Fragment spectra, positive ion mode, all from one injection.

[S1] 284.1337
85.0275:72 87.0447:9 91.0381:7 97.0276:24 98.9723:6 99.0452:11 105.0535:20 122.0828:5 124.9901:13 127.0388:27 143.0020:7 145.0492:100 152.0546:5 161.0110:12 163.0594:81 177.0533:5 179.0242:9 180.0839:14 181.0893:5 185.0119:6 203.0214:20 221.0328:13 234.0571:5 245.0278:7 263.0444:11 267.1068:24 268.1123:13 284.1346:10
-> Ion C10H22NO8+, likely [M+NH4]+ of C10H18O8; structure open. Observed at 0.5 min.
Assigned peaks: 284.1346 C10H22NO8+ (precursor); 267.1068 C10H19O8+ loss of NH3; 163.0594 C6H11O5+; 152.0546 C4H10NO5+; 145.0492 C6H9O4+; 127.0388 C6H7O3+; 105.0535 C4H9O3+; 99.0452 C5H7O2+; 97.0276 C5H5O2+; 91.0381 C3H7O3+; 87.0447 C4H7O2+; 85.0275 C4H5O2+

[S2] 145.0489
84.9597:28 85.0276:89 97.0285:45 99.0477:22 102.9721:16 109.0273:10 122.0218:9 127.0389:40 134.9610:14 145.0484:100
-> Ion formula C6H9O4+; adduct and structure open. Observed at 0.5 min.
Assigned peaks: 145.0484 C6H9O4+ (precursor); 127.0389 C6H7O3+ loss of H2O; 109.0273 C6H5O2+ loss of 2 H2O; 97.0285 C5H5O2+ loss of CH4O2; 85.0276 C4H5O2+ loss of C2H4O2

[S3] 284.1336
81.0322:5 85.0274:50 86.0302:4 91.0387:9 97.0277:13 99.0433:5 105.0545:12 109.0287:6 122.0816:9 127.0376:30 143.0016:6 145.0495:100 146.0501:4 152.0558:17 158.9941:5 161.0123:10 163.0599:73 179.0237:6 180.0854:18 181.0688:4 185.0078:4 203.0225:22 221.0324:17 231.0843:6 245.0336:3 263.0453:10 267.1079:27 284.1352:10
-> Ion C10H22NO8+, likely [M+NH4]+ of C10H18O8; structure open. Observed at 0.5 min.
Assigned peaks: 284.1352 C10H22NO8+ (precursor); 267.1079 C10H19O8+ loss of NH3; 231.0843 C10H15O6+ loss of 2 H2O + NH3; 180.0854 C6H14NO5+; 163.0599 C6H11O5+; 152.0558 C4H10NO5+; 145.0495 C6H9O4+; 127.0376 C6H7O3+; 109.0287 C6H5O2+; 105.0545 C4H9O3+; 99.0433 C5H7O2+; 97.0277 C5H5O2+; 91.0387 C3H7O3+; 85.0274 C4H5O2+; 81.0322 C5H5O+

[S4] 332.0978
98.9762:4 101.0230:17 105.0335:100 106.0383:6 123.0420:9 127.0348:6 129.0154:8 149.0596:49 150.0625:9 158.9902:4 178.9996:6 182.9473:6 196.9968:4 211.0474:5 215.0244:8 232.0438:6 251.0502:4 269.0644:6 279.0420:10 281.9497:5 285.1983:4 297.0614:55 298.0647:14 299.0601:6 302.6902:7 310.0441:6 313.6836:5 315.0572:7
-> Ion C13H18NO9+, likely [M+NH4]+ of C13H14O9; structure open. Observed at 1.2 min.
Candidates for C13H14O9 [M+NH4]+, with the chance of each: 2-benzoyloxy-3,4,5-trihydroxyhexanedioic acid, O=C(OC(C(=O)O)C(O)C(O)C(O)C(=O)O)c1ccccc1 0.50; O=C(OC(C(O)C(=O)O)C(O)C(O)C(=O)O)c1ccccc1 (in silico) 0.04; something else 0.46
Assigned peaks: 297.0614 C13H13O8+ loss of H2O + NH3; 269.0644 C12H13O7+ loss of CH5NO2; 232.0438 C8H10NO7+; 149.0596 C9H9O2+; 105.0335 C7H5O+; 101.0230 C4H5O3+

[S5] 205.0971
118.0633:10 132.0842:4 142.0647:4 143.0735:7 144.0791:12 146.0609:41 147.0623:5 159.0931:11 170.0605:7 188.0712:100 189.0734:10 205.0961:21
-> Level 2: Tryptophan | C11H12N2O2 | [M+H]+ | NC(Cc1c[nH]c2ccccc12)C(=O)O The spectrum does not separate it from O=C(O)CNCc1c[nH]c2ccccc12. Belongs to Organoheterocyclic compounds / Indoles and derivatives. Observed at 1.4 min.
Assigned peaks: 205.0961 C11H13N2O2+ (precursor); 188.0712 C11H10NO2+ loss of NH3; 170.0605 C11H8NO+ loss of H2O + NH3; 146.0609 C9H8NO+ loss of C2H5NO; 144.0791 C10H10N+ loss of CH3NO2; 142.0647 C10H8N+ loss of CH5NO2

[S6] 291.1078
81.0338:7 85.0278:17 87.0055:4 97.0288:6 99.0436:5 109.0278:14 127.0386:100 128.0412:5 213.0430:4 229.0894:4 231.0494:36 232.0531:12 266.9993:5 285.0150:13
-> Ion formula C12H19O8+; adduct and structure open. Likely class: Organooxygen compounds. Observed at 1.5 min.
Candidates for C12H20O9 [M+H-H2O]+, with the chance of each: CC(C)OC1OC(COC(=O)CC(=O)O)C(O)C(O)C1O (in silico) 0.18; something else 0.82
Assigned peaks: 231.0494 C9H11O7+ loss of C3H8O; 127.0386 C6H7O3+; 109.0278 C6H5O2+; 99.0436 C5H7O2+; 97.0288 C5H5O2+; 85.0278 C4H5O2+; 81.0338 C5H5O+

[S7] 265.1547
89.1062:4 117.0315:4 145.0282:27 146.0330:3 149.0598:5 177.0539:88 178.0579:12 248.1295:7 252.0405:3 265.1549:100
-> Feruloylputrescine, C14H20N2O3, [M+H]+, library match (level 2). SMILES COc1cc(C=CC(=O)NCCCCN)ccc1O. Class: Phenylpropanoids and polyketides > Cinnamic acids and derivatives. Observed at 1.7 min.
Assigned peaks: 265.1549 C14H21N2O3+ (precursor); 248.1295 C14H18NO3+ loss of NH3; 177.0539 C10H9O3+ feruloyl acylium; 149.0598 C9H9O2+ (piece *C=Cc1ccc(O)c(OC)c1); 145.0282 C9H5O2+; 89.1062 C4H13N2+ (piece *NCCCCN)

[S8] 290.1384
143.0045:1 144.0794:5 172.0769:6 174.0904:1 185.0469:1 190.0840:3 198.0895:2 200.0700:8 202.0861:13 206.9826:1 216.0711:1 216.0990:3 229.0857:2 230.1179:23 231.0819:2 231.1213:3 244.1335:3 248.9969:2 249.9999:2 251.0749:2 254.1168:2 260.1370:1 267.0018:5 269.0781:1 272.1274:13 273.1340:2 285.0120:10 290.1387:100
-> Ion C16H20NO4+, likely [M+H]+ of C16H19NO4; structure open. Likely class: Quinolines and derivatives. Observed at 1.7 min.
Assigned peaks: 290.1387 C16H20NO4+ (precursor); 272.1274 C16H18NO3+ loss of H2O; 254.1168 C16H16NO2+ loss of 2 H2O; 244.1335 C15H18NO2+ loss of CH2O2; 230.1179 C14H16NO2+ loss of C2H4O2; 229.0857 C14H13O3+ loss of C2H7NO; 202.0861 C12H12NO2+ loss of C4H8O2; 200.0700 C12H10NO2+ loss of C4H10O2; 198.0895 C13H12NO+ loss of C3H8O3; 174.0904 C11H12NO+; 172.0769 C11H10NO+; 144.0794 C10H10N+

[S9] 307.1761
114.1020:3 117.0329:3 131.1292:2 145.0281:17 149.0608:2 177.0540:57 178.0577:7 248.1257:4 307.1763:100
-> Level 3: C15H22N4O3 | [M+H]+ | Feruloyl agmatine or isomer | COc1cc(C=CC(=O)NCCCCN=C(N)N)ccc1O. Class: Phenylpropanoids and polyketides / Cinnamic acids and derivatives. Observed at 1.8 min.
Assigned peaks: 307.1763 C15H23N4O3+ (precursor); 177.0540 C10H9O3+; 149.0608 C9H9O2+; 145.0281 C9H5O2+; 131.1292 C5H15N4+; 117.0329 C8H5O+; 114.1020 C5H12N3+

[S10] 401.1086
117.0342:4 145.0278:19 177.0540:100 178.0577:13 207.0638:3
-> Ion C17H21O11+, likely [M+H]+ of C17H20O11; structure open. Observed at 1.8 min.
Assigned peaks: 177.0540 C10H9O3+; 145.0278 C9H5O2+; 117.0342 C8H5O+

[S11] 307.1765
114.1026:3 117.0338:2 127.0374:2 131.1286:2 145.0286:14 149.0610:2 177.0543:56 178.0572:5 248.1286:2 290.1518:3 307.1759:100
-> Formula C15H22N4O3, ion [M+H]+. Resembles Feruloyl agmatine (COc1cc(C=CC(=O)NCCCCN=C(N)N)ccc1O) but not peak for peak; possibly an isomer. Compound class: Phenylpropanoids and polyketides / Cinnamic acids and derivatives. Observed at 1.8 min.
Assigned peaks: 307.1759 C15H23N4O3+ (precursor); 290.1518 C15H20N3O3+ loss of NH3; 248.1286 C14H18NO3+ loss of CH5N3; 177.0543 C10H9O3+; 145.0286 C9H5O2+; 131.1286 C5H15N4+; 117.0338 C8H5O+; 114.1026 C5H12N3+

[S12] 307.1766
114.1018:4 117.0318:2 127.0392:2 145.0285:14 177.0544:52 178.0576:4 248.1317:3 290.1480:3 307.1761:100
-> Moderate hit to Feruloyl agmatine, COc1cc(C=CC(=O)NCCCCN=C(N)N)ccc1O; C15H22N4O3 as [M+H]+. The formula is firmer than the structure. Belongs to Phenylpropanoids and polyketides > Cinnamic acids and derivatives. Observed at 1.8 min.
Assigned peaks: 307.1761 C15H23N4O3+ (precursor); 290.1480 C15H20N3O3+ loss of NH3; 177.0544 C10H9O3+; 145.0285 C9H5O2+; 114.1018 C5H12N3+

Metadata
Source: Citrus sinensis
MS platform: maXis 4G
Preparation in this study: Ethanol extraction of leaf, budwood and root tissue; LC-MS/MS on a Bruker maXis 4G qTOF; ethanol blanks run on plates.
Extract: ethanol
Title: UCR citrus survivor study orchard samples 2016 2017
